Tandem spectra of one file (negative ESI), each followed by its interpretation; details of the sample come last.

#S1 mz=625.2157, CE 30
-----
(52.9007, 263)
(68.9824, 113)
(74.9897, 1821)
(79.9561, 899)
(81.0028, 107)
(85.0284, 254)
(95.9511, 2805)
(96.9589, 9146) "HO4S-"
(234.1002, 131)
(259.0135, 157)
(274.9920, 175)
(375.8208, 125)
(404.4920, 125)
(476.1094, 10000)
-----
Best formula C33H36F2N2O6S as [M-H]-; not identified further. Retention 289 s.

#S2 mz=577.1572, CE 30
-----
(255.0303, 147)
(283.0251, 4495)
(284.0327, 360)
(285.0406, 10000)
(430.0909, 2302)
(431.0987, 4692) "C21H19O10-"
(577.1573, 2776) "C27H29O14- (precursor)"
-----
Putatively Kaempferitrin (C27H30O14, [M-H]-): CC1OC(Oc2cc(O)c3c(=O)c(OC4OC(C)C(O)C(O)C4O)c(-c4ccc(O)cc4)oc3c2)C(O)C(O)C1O A positional isomer or stereoisomer could give the same spectrum. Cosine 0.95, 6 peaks. Retention 305 s.

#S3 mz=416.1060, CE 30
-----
(61.9870, 728)
(64.9690, 132)
(74.9897, 3389) "C2H3OS-"
(79.9561, 1121)
(85.0283, 231)
(95.9511, 3723)
(96.9589, 10000) "HO4S-"
(101.0234, 132)
(174.0950, 213)
(195.0336, 185)
(223.0469, 155)
(259.0128, 333)
(274.9906, 238)
(416.1060, 7964) "C14H26NO9S2- (precursor)"
-----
C14H26NO9S2-; most likely C14H27NO9S2 as [M-H]-. No structure assigned. Retention 306 s.
Structure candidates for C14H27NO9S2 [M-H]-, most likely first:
- CC(C)CCCCC(=NOS(=O)(=O)O)SC1OC(CO)C(O)C(O)C1O (0.30)
- CCC(C)CCCC(=NOS(=O)(=O)O)SC1OC(CO)C(O)C(O)C1O (in silico) (0.04)
- CCCCCCCC(=NOS(=O)(=O)O)SC1OC(CO)C(O)C(O)C1O (in silico) (0.04)
- not listed (0.62)

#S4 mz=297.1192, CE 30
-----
(59.0124, 846) "C2H3O2-"
(71.0124, 2076) "C3H3O2-"
(85.0282, 766) "C4H5O2-"
(99.0073, 618) "C4H3O3-"
(101.0232, 2120) "C4H5O3-"
(113.0231, 1146) "C5H5O3-"
(147.0433, 558) "C9H7O2-"
(161.0448, 3716) "C6H9O5-"
(251.1138, 10000) "C10H19O7-"
(297.1183, 1089) "C11H21O9- (precursor)"
-----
Composition C11H21O9-; not identified further. Retention 307 s.

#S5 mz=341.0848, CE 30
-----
(70.0286, 112) "C3H4NO-"
(71.0490, 79) "C4H7O-"
(87.0550, 69) "C3H7N2O-"
(95.9334, 340)
(96.9413, 289) "HO2S2-"
(115.0502, 196) "C4H7N2O2-"
(122.9570, 145) "C2H3O2S2-"
(130.0324, 103) "C5H8NOS-"
(139.9835, 340) "C2H6NO2S2-"
(146.0814, 1357) "C6H12NO3-"
(211.0217, 327)
(217.1191, 156) "C9H17N2O4-"
(239.0167, 393) "C6H11N2O4S2-"
(341.0849, 10000) "C11H21N2O6S2- (precursor)"
-----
C11H21N2O6S2-; most likely C11H22N2O6S2 as [M-H]-. No structure assigned. Retention 315 s.
Structure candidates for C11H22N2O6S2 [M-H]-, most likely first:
- CC(C)(CO)C(O)C(=O)NCCC(=O)NCCS(=O)(=O)S (in silico) (0.12)
- not listed (0.88)

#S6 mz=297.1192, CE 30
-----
(59.0124, 1636) "C2H3O2-"
(71.0125, 2000) "C3H3O2-"
(73.0281, 1131) "C3H5O2-"
(89.0232, 1107) "C3H5O3-"
(101.0231, 4778) "C4H5O3-"
(106.8940, 925)
(108.8807, 844)
(161.0443, 4419) "C6H9O5-"
(219.1323, 1881)
(251.1138, 10000) "C10H19O7-"
(297.1180, 1627) "C11H21O9- (precursor)"
-----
Composition C11H21O9-; not identified further. Retention 329 s.

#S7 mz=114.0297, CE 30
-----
(59.0237, 823)
(71.0238, 2896) "C2H3N2O-"
(97.0030, 100)
(114.0298, 10000) "C3H4N3O2- (precursor)"
-----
C3H4N3O2-; most likely C3H5N3O2 as [M-H]-. No structure assigned. Retention 331 s.
Structure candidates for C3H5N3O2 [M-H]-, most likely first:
- 1-Aminohydantoin, NN1CC(=O)NC1=O (0.32)
- not listed (0.68)

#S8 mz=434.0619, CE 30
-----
(59.0126, 122)
(71.0126, 127)
(74.9897, 3193) "C2H3OS-"
(79.9561, 1205)
(80.9640, 112)
(85.0283, 203)
(95.9511, 3979)
(96.9589, 10000) "HO4S-"
(192.0514, 231)
(195.0321, 133)
(241.0030, 157)
(259.0129, 301)
(274.9901, 194)
(434.0623, 5771) "C13H24NO9S3- (precursor)"
-----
Composition C13H24NO9S3-; not identified further. Retention 332 s.

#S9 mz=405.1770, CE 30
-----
(59.0125, 916) "C2H3O2-"
(139.1119, 815) "C9H15O-"
(181.1228, 975) "C11H17O2-"
(183.1020, 2081) "C10H15O3-"
(199.1337, 278)
(225.1133, 862) "C12H17O4-"
(243.1239, 10000) "C12H19O5-"
(285.1347, 332)
(405.1772, 412) "C18H29O10- (precursor)"
-----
C18H29O10-; most likely C18H30O10 as [M-H]-. No structure assigned. Retention 334 s.

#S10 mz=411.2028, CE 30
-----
(59.0125, 10000) "C2H3O2-"
(71.0126, 1982) "C3H3O2-"
(73.0282, 4202) "C3H5O2-"
(83.0126, 876) "C4H3O2-"
(85.0282, 164)
(89.0232, 732) "C3H5O3-"
(101.0232, 2900) "C4H5O3-"
(113.0233, 1450) "C5H5O3-"
(119.0341, 202)
(131.0343, 205)
(137.0963, 884) "C9H13O-"
(149.0452, 107)
(161.0445, 348)
(189.1276, 143)
-----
C21H31O8-; most likely C21H32O8 as [M-H]-. No structure assigned. Retention 342 s.
Structure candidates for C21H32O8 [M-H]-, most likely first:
- CC(=O)OCC1OC(OC(C)C=CC2C(C)=CC(=O)CC2(C)C)C(O)C(O)C1O (0.29)
- CC(=O)OC1C(OC(C)C=CC2C(C)=CC(=O)CC2(C)C)OC(CO)C(O)C1O (in silico) (0.03)
- not listed (0.68)

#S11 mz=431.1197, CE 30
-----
(149.0238, 272)
(164.0471, 1869)
(179.0708, 1937) "C10H11O3-"
(208.0377, 1214)
(213.9741, 275)
(223.0610, 10000) "C11H11O5-"
(385.1143, 439) "C17H21O10-"
-----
Composition C18H23O12-; not identified further. Retention 349 s.

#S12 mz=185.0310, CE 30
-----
(69.0080, 334)
(71.0239, 996) "C2H3N2O-"
(72.0078, 312)
(86.0344, 103)
(97.0031, 10000) "C3HN2O2-"
(99.0188, 2407) "C3H3N2O2-"
(114.0297, 5112) "C3H4N3O2-"
(140.0092, 3198) "C4H2N3O3-"
(141.0919, 136)
(142.0248, 7759) "C4H4N3O3-"
(185.0315, 380) "C5H5N4O4- (precursor)"
-----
Best ion formula, uncertain: C5H5N4O4-. Retention 349 s.

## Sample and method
Source: Arabidopsis thaliana
Mass spectrometer: Thermo Q Exactive HF hybrid Orbitrap
This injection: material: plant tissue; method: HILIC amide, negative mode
Dataset: Arabidopsis Nit1 knockout metabolomics
Repository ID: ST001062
